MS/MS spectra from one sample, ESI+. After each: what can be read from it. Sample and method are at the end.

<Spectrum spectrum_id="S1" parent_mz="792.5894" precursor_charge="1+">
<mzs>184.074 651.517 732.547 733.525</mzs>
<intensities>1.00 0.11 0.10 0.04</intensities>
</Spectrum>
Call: ether phosphatidylcholine; PC O-38:6; C46H82NO7P; [M+H]+. Retention 19.5 min.
Fragment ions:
- m/z 184.074 C5H15NO4P+
- m/z 732.547 C44H77O6P+•

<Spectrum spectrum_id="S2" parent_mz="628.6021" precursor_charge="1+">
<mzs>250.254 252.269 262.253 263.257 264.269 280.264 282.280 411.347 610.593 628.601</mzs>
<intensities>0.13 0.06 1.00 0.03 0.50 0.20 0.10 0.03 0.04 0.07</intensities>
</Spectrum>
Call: The ion is C42H78NO2+. Retention 23.6 min.
Fragment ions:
- m/z 250.254 C17H32N+
- m/z 252.269 C17H34N+
- m/z 262.253 C18H32N+
- m/z 264.269 C18H34N+
- m/z 280.264 C18H34NO+
- m/z 282.280 C18H36NO+
- m/z 610.593 C42H76NO+
- m/z 628.601 precursor

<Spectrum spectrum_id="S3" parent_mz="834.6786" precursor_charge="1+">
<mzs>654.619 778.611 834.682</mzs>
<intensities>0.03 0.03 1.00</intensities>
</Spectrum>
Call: [M+Na]+ of HexCer 42:1;O2, C48H93NO8. This ion alone may not settle the call. Retention 24.4 min.
Fragment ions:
- m/z 654.619 C42H81NNaO2+
- m/z 834.682 precursor

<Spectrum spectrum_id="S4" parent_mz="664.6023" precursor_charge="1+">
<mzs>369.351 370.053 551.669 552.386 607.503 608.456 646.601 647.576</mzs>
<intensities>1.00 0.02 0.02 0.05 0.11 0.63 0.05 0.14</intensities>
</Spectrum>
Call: CE 18:3, C45H74O2, [M+NH4]+; cholesteryl ester by its class-specific fragments. Retention 28.0 min.
Fragment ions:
- m/z 369.351 C27H45+
- m/z 647.576 C45H75O2+

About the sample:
Mass spectrometer: LTQ Velos ETD
Study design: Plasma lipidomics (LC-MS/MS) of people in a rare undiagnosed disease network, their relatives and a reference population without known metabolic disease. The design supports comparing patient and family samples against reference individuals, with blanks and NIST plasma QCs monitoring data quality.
Run type: pooled QC
Method: LC-MS/MS lipidomics positive mode
Data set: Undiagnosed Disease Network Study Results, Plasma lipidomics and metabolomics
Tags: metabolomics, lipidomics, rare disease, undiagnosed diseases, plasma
